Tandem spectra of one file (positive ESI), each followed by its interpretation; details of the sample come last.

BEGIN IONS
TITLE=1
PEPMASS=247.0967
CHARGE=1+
151.0755 999 C9H11O2+ (loss of C5H4O2)
157.0651 787 C11H9O+ (loss of C3H6O3)
229.0859 717 C14H13O3+ (loss of H2O)
247.0969 705 C14H15O4+ precursor
201.0913 600 C13H13O2+ (loss of CH2O2)
171.0806 597 C12H11O+ (loss of C2H4O3)
179.0704 562 C10H11O3+ (loss of C4H4O)
159.0806 468 C11H11O+ (loss of C3H4O3)
81.0343 458 C5H5O+ (loss of C9H10O3)
128.0624 450 C10H8+•
175.0756 356 C11H11O2+ (loss of C3H4O2)
183.0807 356 C13H11O+ (loss of CH2O2 + H2O)
189.0912 355 C12H13O2+ (loss of C2H2O2)
129.0703 338 C10H9+ (loss of C4H6O4)
187.0755 307 C12H11O2+ (loss of C2H4O2)
185.0599 281 C12H9O2+ (loss of C2H6O2)
141.0700 253 C11H9+ (loss of C3H6O4)
121.0651 247 C8H9O+ (loss of C6H6O3)
133.0649 242 C9H9O+ (loss of C5H6O3)
155.0856 242 C12H11+ (loss of C2H4O4)
211.0757 214 C14H11O2+ (loss of 2 H2O)
158.0728 212 C11H10O+•
END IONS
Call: Ion formula C14H15O4+; adduct and structure open. Collision energy 27.5.

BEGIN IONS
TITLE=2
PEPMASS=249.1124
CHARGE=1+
157.1014 999 C12H13+ (loss of C2H4O4)
213.0912 859 C14H13O2+ (loss of 2 H2O)
185.0964 817 C13H13O+ (loss of CH2O2 + H2O)
142.0779 805 C11H10+•
105.0705 589 C8H9+ (loss of C6H8O4)
203.1069 390 C13H15O2+ (loss of CH2O2)
143.0859 376 C11H11+ (loss of C3H6O4)
79.0550 364 C6H7+ (loss of C8H10O4)
91.0549 318 C7H7+ (loss of C7H10O4)
159.1171 247 C12H15+ (loss of C2H2O4)
95.0498 238 C6H7O+ (loss of C8H10O3)
107.0860 232
129.0704 225 C10H9+ (loss of C4H8O4)
93.0704 191 C7H9+ (loss of C7H8O4)
131.0859 191 C10H11+ (loss of C4H6O4)
133.0657 191 C9H9O+ (loss of C5H8O3)
231.1013 184 C14H15O3+ (loss of H2O)
145.1012 177 C11H13+ (loss of C3H4O4)
249.1119 173 C14H17O4+ precursor
189.0909 160 C12H13O2+ (loss of C2H4O2)
128.0624 154 C10H8+•
145.0650 153 C10H9O+ (loss of C4H8O3)
END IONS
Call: Level 3: related to the [M+H-H2O]+ ion of 10,12-dihydroxy-9-methyl-4,13-dimethylene-6-oxatricyclo[7.4.0.0<3,7>]tridecan- 5-one, C=C1C(=O)OC2CC3(C)C(O)CC(O)C(=C)C3CC12, with +O -CH2 (+1.9793 Da). 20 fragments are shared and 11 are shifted. That gives C14H17O4+. The scaffold is a hypothesis. Collision energy 27.5.

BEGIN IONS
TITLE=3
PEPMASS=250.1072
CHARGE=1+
164.0707 999 C9H10NO2+ (loss of C4H6O2)
250.1075 895 C13H16NO4+ precursor
87.0447 775 C4H7O2+ (loss of C9H9NO2)
122.0603 22
132.0445 22
120.0811 19
104.0498 18
59.0501 12
END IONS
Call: Ion formula C13H16NO4+; adduct and structure open. Collision energy 27.5.
Structure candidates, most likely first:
4-[(2-oxo-3,4-dihydro-1H-quinolin-7-yl)oxy]butanoic acid, O=C(O)CCCOc1ccc2c(c1)NC(=O)CC2 as [M+H]+, p=35%
COC(=O)C=Cc1ccc[n+](CCOC(C)=O)c1 as [M]+, p=3%
none of these, p=62%

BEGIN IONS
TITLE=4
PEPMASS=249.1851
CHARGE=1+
93.0705 999 C7H9+ (loss of C9H16O2)
249.1852 856 C16H25O2+ precursor
121.1015 759 C9H13+ (loss of C7H12O2)
79.0550 643 C6H7+ (loss of C10H18O2)
107.0860 424 C8H11+ (loss of C8H14O2)
67.0551 317 C5H7+ (loss of C11H18O2)
91.0549 312 C7H7+ (loss of C9H18O2)
135.1170 244 C10H15+ (loss of C6H10O2)
81.0706 223 C6H9+ (loss of C10H16O2)
95.0862 166 C7H11+ (loss of C9H14O2)
105.0703 138 C8H9+ (loss of C8H16O2)
119.0858 117 C9H11+ (loss of C7H14O2)
133.1012 85 C10H13+ (loss of C6H12O2)
55.0552 81 C4H7+ (loss of C12H18O2)
69.0707 75 C5H9+ (loss of C11H16O2)
145.1016 74 C11H13+ (loss of C5H12O2)
147.1170 70 C11H15+ (loss of C5H10O2)
213.1648 69 C16H21+ (loss of 2 H2O)
131.0859 68 C10H11+ (loss of C6H14O2)
95.0497 62 C6H7O+ (loss of C10H18O)
53.0395 59 C4H5+ (loss of C12H20O2)
149.0967 57 C10H13O+ (loss of C6H12O)
END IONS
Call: Ion formula C16H25O2+; adduct and structure open. Collision energy 27.5.

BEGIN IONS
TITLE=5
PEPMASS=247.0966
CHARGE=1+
69.0343 999 C4H5O+ (loss of C10H10O3)
247.0968 820 C14H15O4+ precursor
165.0549 459 C9H9O3+ (loss of C5H6O)
149.0599 426 C9H9O2+ (loss of C5H6O2)
229.0860 324 C14H13O3+ (loss of H2O)
131.0493 288 C9H7O+ (loss of C5H8O3)
189.0549 214 C11H9O3+ (loss of C3H6O)
103.0547 192 C8H7+ (loss of C6H8O4)
201.0910 167 C13H13O2+ (loss of CH2O2)
187.0754 159 C12H11O2+ (loss of C2H4O2)
161.0599 130 C10H9O2+ (loss of C4H6O2)
219.1013 123 C13H15O3+ (loss of CO)
155.0857 106 C12H11+ (loss of C2H4O4)
183.0803 92 C13H11O+ (loss of CH2O2 + H2O)
151.0754 89 C9H11O2+ (loss of C5H4O2)
105.0705 88 C8H9+ (loss of C6H6O4)
123.0442 83 C7H7O2+ (loss of C7H8O2)
175.0756 82 C11H11O2+ (loss of C3H4O2)
211.0756 82 C14H11O2+ (loss of 2 H2O)
121.0652 81 C8H9O+ (loss of C6H6O3)
141.0700 74 C11H9+ (loss of C3H6O4)
133.0649 73 C9H9O+ (loss of C5H6O3)
END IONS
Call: Ion formula C14H15O4+; adduct and structure open. Collision energy 27.5.

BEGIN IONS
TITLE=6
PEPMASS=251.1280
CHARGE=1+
163.1121 999 C11H15O+ (loss of C3H4O3)
145.1014 730 C11H13+ (loss of C3H6O4)
187.1121 602 C13H15O+ (loss of CH2O2 + H2O)
215.1068 553 C14H15O2+ (loss of 2 H2O)
233.1178 439 C14H17O3+ (loss of H2O)
105.0704 348 C8H9+ (loss of C6H10O4)
173.0964 326 C12H13O+ (loss of C2H6O3)
159.1170 310 C12H15+ (loss of C2H4O4)
191.1070 297 C12H15O2+ (loss of C2H4O2)
205.1227 265 C13H17O2+ (loss of CH2O2)
121.0650 211 C8H9O+ (loss of C6H10O3)
131.0859 200 C10H11+ (loss of C4H8O4)
93.0705 172 C7H9+ (loss of C7H10O4)
107.0497 167 C7H7O+ (loss of C7H12O3)
79.0550 159 C6H7+ (loss of C8H12O4)
251.1286 155 C14H19O4+ precursor
91.0550 140 C7H7+ (loss of C7H12O4)
81.0708 129 C6H9+ (loss of C8H10O4)
117.0701 124 C9H9+ (loss of C5H10O4)
119.0858 116 C9H11+ (loss of C5H8O4)
99.0445 108 C5H7O2+ (loss of C9H12O2)
109.0653 108 C7H9O+ (loss of C7H10O3)
END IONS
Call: C14H19O4+; most likely C14H18O4 as [M+H]+. No structure assigned. Collision energy 27.5.

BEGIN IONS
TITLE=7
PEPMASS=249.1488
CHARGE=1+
249.1487 999 C15H21O3+ precursor
231.1381 928 C15H19O2+ (loss of H2O)
179.0705 581 C10H11O3+ (loss of C5H10)
121.1015 255 C9H13+ (loss of C6H8O3)
175.0758 154 C11H11O2+ (loss of C4H10O)
95.0861 142 C7H11+ (loss of C8H10O3)
161.0600 133 C10H9O2+ (loss of C5H12O)
113.0237 127 C5H5O3+ (loss of C10H16)
69.0708 118 C5H9+ (loss of C10H12O3)
81.0706 115 C6H9+ (loss of C9H12O3)
123.0808 82 C8H11O+ (loss of C7H10O2)
151.0756 81 C9H11O2+ (loss of C6H10O)
105.0704 79 C8H9+ (loss of C7H12O3)
137.0599 76 C8H9O2+ (loss of C7H12O)
93.0705 74 C7H9+ (loss of C8H12O3)
193.0862 74 C11H13O3+ (loss of C4H8)
162.0679 71
213.1277 67 C15H17O+ (loss of 2 H2O)
109.0654 63 C7H9O+ (loss of C8H12O2)
67.0550 59 C5H7+ (loss of C10H14O3)
119.0857 57 C9H11+ (loss of C6H10O3)
55.0551 56 C4H7+ (loss of C11H14O3)
END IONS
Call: C15H21O3+; most likely C15H20O3 as [M+H]+. No structure assigned. Collision energy 27.5.

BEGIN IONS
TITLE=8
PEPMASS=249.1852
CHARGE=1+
249.1852 999 C16H25O2+ precursor
93.0705 953 C7H9+ (loss of C9H16O2)
107.0860 904 C8H11+ (loss of C8H14O2)
79.0549 863 C6H7+ (loss of C10H18O2)
109.0653 641 C7H9O+ (loss of C9H16O)
121.1014 633 C9H13+ (loss of C7H12O2)
81.0706 631 C6H9+ (loss of C10H16O2)
109.1017 541 C8H13+ (loss of C8H12O2)
91.0548 488 C7H7+ (loss of C9H18O2)
105.0703 422 C8H9+ (loss of C8H16O2)
67.0551 395 C5H7+ (loss of C11H18O2)
95.0861 380 C7H11+ (loss of C9H14O2)
133.1014 327 C10H13+ (loss of C6H12O2)
135.1172 325 C10H15+ (loss of C6H10O2)
119.0860 317 C9H11+ (loss of C7H14O2)
69.0707 299 C5H9+ (loss of C11H16O2)
231.1741 237 C16H23O+ (loss of H2O)
173.1328 222
135.0807 212
55.0551 202 C4H7+ (loss of C12H18O2)
147.1171 196 C11H15+ (loss of C5H10O2)
95.0497 194 C6H7O+ (loss of C10H18O)
END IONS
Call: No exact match. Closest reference: FA 18:4 ([M+H]+ 277.2162), shifted by -28.0313 (-C2H4). (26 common, 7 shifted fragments) That gives C16H24O2 ([M+H]+). Likely change: C2H4 fewer (chain two carbons shorter). The scaffold is a hypothesis. Collision energy 27.5.

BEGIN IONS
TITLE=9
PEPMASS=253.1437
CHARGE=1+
165.1276 999 C11H17O+ (loss of C3H4O3)
147.1169 877 C11H15+ (loss of C3H6O4)
81.0706 347 C6H9+ (loss of C8H12O4)
123.1171 340 C9H15+ (loss of C5H6O4)
105.0703 323 C8H9+ (loss of C6H12O4)
107.0860 261 C8H11+ (loss of C6H10O4)
229.1435 222
121.1015 209 C9H13+ (loss of C5H8O4)
119.0859 197 C9H11+ (loss of C5H10O4)
183.1382 189 C11H19O2+ (loss of C3H2O2)
193.1225 149 C12H17O2+ (loss of C2H4O2)
93.0705 148 C7H9+ (loss of C7H12O4)
109.0652 141 C7H9O+ (loss of C7H12O3)
95.0861 113 C7H11+ (loss of C7H10O4)
235.1331 110 C14H19O3+ (loss of H2O)
98.9847 105
67.0551 92 C5H7+ (loss of C9H14O4)
123.0807 91 C8H11O+ (loss of C6H10O3)
217.1226 90 C14H17O2+ (loss of 2 H2O)
91.0548 84 C7H7+ (loss of C7H14O4)
79.0549 82 C6H7+ (loss of C8H14O4)
121.0651 81 C8H9O+ (loss of C6H12O3)
END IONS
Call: Ion formula C14H21O4+; adduct and structure open. Collision energy 27.5.

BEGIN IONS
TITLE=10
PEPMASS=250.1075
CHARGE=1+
164.0707 999 C9H10NO2+ (loss of C4H6O2)
250.1076 791 C13H16NO4+ precursor
87.0447 732 C4H7O2+ (loss of C9H9NO2)
121.0652 27
132.0443 25
120.0812 22
122.0604 21
104.0501 15
END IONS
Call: Ion formula C13H16NO4+; adduct and structure open. Collision energy 27.5.
Structure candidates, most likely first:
4-[(2-oxo-3,4-dihydro-1H-quinolin-7-yl)oxy]butanoic acid, O=C(O)CCCOc1ccc2c(c1)NC(=O)CC2 as [M+H]+, p=35%
COC(=O)C=Cc1ccc[n+](CCOC(C)=O)c1 as [M]+, p=3%
none of these, p=62%

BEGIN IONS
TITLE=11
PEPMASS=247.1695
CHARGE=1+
201.1639 999 C15H21+ (loss of CH2O2)
247.1693 482 C16H23O2+ precursor
145.1013 363 C11H13+ (loss of C5H10O2)
159.1171 296 C12H15+ (loss of C4H8O2)
133.1015 285 C10H13+ (loss of C6H10O2)
119.0859 272 C9H11+ (loss of C7H12O2)
107.0860 232 C8H11+ (loss of C8H12O2)
105.0703 211 C8H9+ (loss of C8H14O2)
93.0705 196 C7H9+ (loss of C9H14O2)
131.0858 194 C10H11+ (loss of C6H12O2)
95.0862 165 C7H11+ (loss of C9H12O2)
177.0912 143 C11H13O2+ (loss of C5H10)
81.0706 137 C6H9+ (loss of C10H14O2)
173.1326 132 C13H17+ (loss of C3H6O2)
121.1015 131 C9H13+ (loss of C7H10O2)
91.0549 124 C7H7+ (loss of C9H16O2)
229.1591 99 C16H21O+ (loss of H2O)
67.0550 86 C5H7+ (loss of C11H16O2)
79.0550 84 C6H7+ (loss of C10H16O2)
69.0707 82 C5H9+ (loss of C11H14O2)
109.1016 80 C8H13+ (loss of C8H10O2)
147.1170 74 C11H15+ (loss of C5H8O2)
END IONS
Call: C16H23O2+; most likely C16H22O2 as [M+H]+. No structure assigned. Collision energy 27.5.

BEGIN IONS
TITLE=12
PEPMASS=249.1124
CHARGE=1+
213.0911 999 C14H13O2+ (loss of 2 H2O)
142.0778 949 C11H10+•
185.0964 875 C13H13O+ (loss of CH2O2 + H2O)
105.0703 748 C8H9+ (loss of C6H8O4)
79.0549 598 C6H7+ (loss of C8H10O4)
157.1014 565 C12H13+ (loss of C2H4O4)
91.0549 443 C7H7+ (loss of C7H10O4)
107.0859 370 C8H11+ (loss of C6H6O4)
129.0703 340 C10H9+ (loss of C4H8O4)
95.0497 335 C6H7O+ (loss of C8H10O3)
133.0651 322 C9H9O+ (loss of C5H8O3)
159.0811 237 C11H11O+ (loss of C3H6O3)
70.0415 204
121.0650 186 C8H9O+ (loss of C6H8O3)
141.0697 180 C11H9+ (loss of C3H8O4)
145.0649 168 C10H9O+ (loss of C4H8O3)
167.0857 143 C13H11+ (loss of CH6O4)
67.0549 142 C5H7+ (loss of C9H10O4)
99.0445 141 C5H7O2+ (loss of C9H10O2)
131.0857 141 C10H11+ (loss of C4H6O4)
170.0728 138 C12H10O+•
195.0803 129 C14H11O+ (loss of 3 H2O)
END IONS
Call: C14H17O4+; most likely C14H16O4 as [M+H]+. No structure assigned. Collision energy 27.5.

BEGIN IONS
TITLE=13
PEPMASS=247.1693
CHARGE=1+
201.1639 999 C15H21+ (loss of CH2O2)
247.1697 291 C16H23O2+ precursor
145.1012 221 C11H13+ (loss of C5H10O2)
119.0859 179 C9H11+ (loss of C7H12O2)
159.1169 140 C12H15+ (loss of C4H8O2)
133.1014 121 C10H13+ (loss of C6H10O2)
131.0858 116 C10H11+ (loss of C6H12O2)
107.0859 107 C8H11+ (loss of C8H12O2)
105.0704 105 C8H9+ (loss of C8H14O2)
93.0705 93 C7H9+ (loss of C9H14O2)
95.0860 68 C7H11+ (loss of C9H12O2)
186.1405 68
81.0706 62 C6H9+ (loss of C10H14O2)
173.1326 62 C13H17+ (loss of C3H6O2)
121.1016 50 C9H13+ (loss of C7H10O2)
203.1799 45 C15H23+ (loss of CO2)
161.1322 44 C12H17+ (loss of C4H6O2)
137.0593 42 C8H9O2+ (loss of C8H14)
91.0548 41 C7H7+ (loss of C9H16O2)
229.1597 41 C16H21O+ (loss of H2O)
67.0551 39
69.0708 39
END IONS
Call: C16H23O2+; most likely C16H22O2 as [M+H]+. No structure assigned. Collision energy 27.5.

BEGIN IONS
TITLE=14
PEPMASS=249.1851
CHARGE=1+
203.1796 999 C15H23+ (loss of CH2O2)
133.1014 301 C10H13+ (loss of C6H12O2)
119.0859 281 C9H11+ (loss of C7H14O2)
95.0861 236 C7H11+ (loss of C9H14O2)
147.1169 221 C11H15+ (loss of C5H10O2)
249.1848 214 C16H25O2+ precursor
107.0859 175 C8H11+ (loss of C8H14O2)
205.1952 170
55.0551 156
93.0705 150 C7H9+ (loss of C9H16O2)
121.1016 134 C9H13+ (loss of C7H12O2)
109.1015 133 C8H13+ (loss of C8H12O2)
105.0704 132 C8H9+ (loss of C8H16O2)
81.0705 131 C6H9+ (loss of C10H16O2)
161.1324 111 C12H17+ (loss of C4H8O2)
67.0550 90 C5H7+ (loss of C11H18O2)
221.1905 82 C15H25O+ (loss of CO)
69.0706 79 C5H9+ (loss of C11H16O2)
135.1169 68 C10H15+ (loss of C6H10O2)
149.1326 67 C11H17+ (loss of C5H8O2)
83.0864 64 C6H11+ (loss of C10H14O2)
91.0547 64 C7H7+ (loss of C9H18O2)
END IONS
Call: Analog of b-Caryophyllene oxide (C=C1CCC2OC2(C)CCC2C1CC2(C)C); mass difference +27.9949, +CO. (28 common, 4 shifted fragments) Likely C16H24O2, observed as [M+H]+. The scaffold is a hypothesis. Collision energy 27.5.

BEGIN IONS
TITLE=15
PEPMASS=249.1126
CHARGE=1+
157.1014 999 C12H13+ (loss of C2H4O4)
143.0857 925 C11H11+ (loss of C3H6O4)
185.0964 608 C13H13O+ (loss of CH2O2 + H2O)
203.1068 577 C13H15O2+ (loss of CH2O2)
142.0779 461 C11H10+•
189.0912 400 C12H13O2+ (loss of C2H4O2)
145.1013 371 C11H13+ (loss of C3H4O4)
105.0704 355 C8H9+ (loss of C6H8O4)
213.0915 354 C14H13O2+ (loss of 2 H2O)
231.1020 326 C14H15O3+ (loss of H2O)
171.0806 302 C12H11O+ (loss of C2H6O3)
159.1169 285 C12H15+ (loss of C2H2O4)
164.0708 277
249.1126 256 C14H17O4+ precursor
128.0623 206 C10H8+•
87.0448 205
129.0702 199 C10H9+ (loss of C4H8O4)
131.0857 170 C10H11+ (loss of C4H6O4)
91.0549 169 C7H7+ (loss of C7H10O4)
119.0857 118 C9H11+ (loss of C5H6O4)
161.0964 118 C11H13O+ (loss of C3H4O3)
117.0701 108 C9H9+ (loss of C5H8O4)
END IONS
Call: Level 3: related to the [M+H-H2O]+ ion of 10,12-dihydroxy-9-methyl-4,13-dimethylene-6-oxatricyclo[7.4.0.0<3,7>]tridecan- 5-one, C=C1C(=O)OC2CC3(C)C(O)CC(O)C(=C)C3CC12, with +O -CH2 (+1.9793 Da). (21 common, 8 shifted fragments) Ion formula C14H17O4+. Treat the relationship as a lead only. Collision energy 27.5.

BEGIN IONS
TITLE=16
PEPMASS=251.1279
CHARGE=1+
215.1069 999 C14H15O2+ (loss of 2 H2O)
81.0706 883 C6H9+ (loss of C8H10O4)
93.0705 844 C7H9+ (loss of C7H10O4)
145.1013 827 C11H13+ (loss of C3H6O4)
163.1120 782 C11H15O+ (loss of C3H4O3)
137.0599 767 C8H9O2+ (loss of C6H10O2)
109.0653 732 C7H9O+ (loss of C7H10O3)
187.1119 655 C13H15O+ (loss of CH2O2 + H2O)
121.0652 626 C8H9O+ (loss of C6H10O3)
233.1175 595 C14H17O3+ (loss of H2O)
105.0704 544 C8H9+ (loss of C6H10O4)
79.0550 495 C6H7+ (loss of C8H12O4)
159.1171 452 C12H15+ (loss of C2H4O4)
181.1225 439 C11H17O2+ (loss of C3H2O2)
251.1295 400 C14H19O4+ precursor
197.0962 383 C14H13O+ (loss of 3 H2O)
98.9847 362
91.0549 340 C7H7+ (loss of C7H12O4)
107.0860 331 C8H11+ (loss of C6H8O4)
173.0964 321 C12H13O+ (loss of C2H6O3)
191.1068 299 C12H15O2+ (loss of C2H4O2)
107.0496 295 C7H7O+ (loss of C7H12O3)
END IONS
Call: Ion formula C14H19O4+; adduct and structure open. Collision energy 27.5.

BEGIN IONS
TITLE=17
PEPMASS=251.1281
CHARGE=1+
163.1119 999 C11H15O+ (loss of C3H4O3)
145.1013 866 C11H13+ (loss of C3H6O4)
187.1120 674 C13H15O+ (loss of CH2O2 + H2O)
215.1070 601 C14H15O2+ (loss of 2 H2O)
233.1173 417 C14H17O3+ (loss of H2O)
105.0704 362 C8H9+ (loss of C6H10O4)
173.0964 338 C12H13O+ (loss of C2H6O3)
205.1227 301 C13H17O2+ (loss of CH2O2)
191.1070 296 C12H15O2+ (loss of C2H4O2)
159.1170 281 C12H15+ (loss of C2H4O4)
121.0651 246 C8H9O+ (loss of C6H10O3)
131.0858 222 C10H11+ (loss of C4H8O4)
93.0705 211 C7H9+ (loss of C7H10O4)
107.0496 211 C7H7O+ (loss of C7H12O3)
79.0550 185 C6H7+ (loss of C8H12O4)
251.1281 158 C14H19O4+ precursor
95.0498 157 C6H7O+ (loss of C8H12O3)
81.0707 147 C6H9+ (loss of C8H10O4)
99.0446 142
109.0654 141 C7H9O+ (loss of C7H10O3)
117.0703 132 C9H9+ (loss of C5H10O4)
137.0598 126
END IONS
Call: Level 3: related to the [M+H]+ ion of Burrodin, C=C1C(=O)OC2CC(C)C3C(O)CC(=O)C3(C)CC12, with -CH2 (-14.0157 Da). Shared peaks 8, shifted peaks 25. That gives C14H18O4 ([M+H]+). The formula is firmer than the structure. Collision energy 27.5.

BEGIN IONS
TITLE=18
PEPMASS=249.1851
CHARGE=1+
93.0705 999 C7H9+ (loss of C9H16O2)
107.0860 871 C8H11+ (loss of C8H14O2)
79.0550 784 C6H7+ (loss of C10H18O2)
249.1853 757 C16H25O2+ precursor
121.1015 480 C9H13+ (loss of C7H12O2)
81.0706 334 C6H9+ (loss of C10H16O2)
91.0549 302 C7H7+ (loss of C9H18O2)
105.0704 289 C8H9+ (loss of C8H16O2)
95.0861 263 C7H11+ (loss of C9H14O2)
135.1170 213 C10H15+ (loss of C6H10O2)
67.0551 212 C5H7+ (loss of C11H18O2)
119.0860 204 C9H11+ (loss of C7H14O2)
133.1015 188 C10H13+ (loss of C6H12O2)
55.0552 155 C4H7+ (loss of C12H18O2)
69.0707 153 C5H9+ (loss of C11H16O2)
147.1169 138 C11H15+ (loss of C5H10O2)
231.1749 114 C16H23O+ (loss of H2O)
83.0863 110 C6H11+ (loss of C10H14O2)
109.1016 103 C8H13+ (loss of C8H12O2)
213.1639 90 C16H21+ (loss of 2 H2O)
157.1016 86
95.0497 77 C6H7O+ (loss of C10H18O)
END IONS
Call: Ion formula C16H25O2+; adduct and structure open. Collision energy 27.5.

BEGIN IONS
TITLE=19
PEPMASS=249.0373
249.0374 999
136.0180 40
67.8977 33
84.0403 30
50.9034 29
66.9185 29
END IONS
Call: No confident match or formula. Collision energy 27.5.

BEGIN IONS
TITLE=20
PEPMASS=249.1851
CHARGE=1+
203.1797 999 C15H23+ (loss of CH2O2)
133.1014 302 C10H13+ (loss of C6H12O2)
249.1850 279 C16H25O2+ precursor
119.0859 261 C9H11+ (loss of C7H14O2)
107.0861 191 C8H11+ (loss of C8H14O2)
95.0862 189 C7H11+ (loss of C9H14O2)
147.1168 185 C11H15+ (loss of C5H10O2)
205.1952 153
109.1016 144 C8H13+ (loss of C8H12O2)
105.0704 142 C8H9+ (loss of C8H16O2)
93.0706 132 C7H9+ (loss of C9H16O2)
55.0551 118
121.1015 118 C9H13+ (loss of C7H12O2)
161.1327 110 C12H17+ (loss of C4H8O2)
81.0707 87 C6H9+ (loss of C10H16O2)
153.0915 86 C9H13O2+ (loss of C7H12)
135.1172 70 C10H15+ (loss of C6H10O2)
69.0707 65 C5H9+ (loss of C11H16O2)
167.1069 65 C10H15O2+ (loss of C6H10)
67.0551 52 C5H7+ (loss of C11H18O2)
79.0549 52 C6H7+ (loss of C10H18O2)
83.0862 51 C6H11+ (loss of C10H14O2)
END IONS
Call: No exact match. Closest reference: b-Caryophyllene oxide, C=C1CCC2OC2(C)CCC2C1CC2(C)C ([M+H]+ 221.1900), shifted by +27.9949 (+CO). (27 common, 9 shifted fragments) So [M+H]+ of C16H24O2. The formula is firmer than the structure. Collision energy 27.5.

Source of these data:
Species named by the depositors: Osmanthus fragrans
Mass spectrometer: Q Exactive
Study: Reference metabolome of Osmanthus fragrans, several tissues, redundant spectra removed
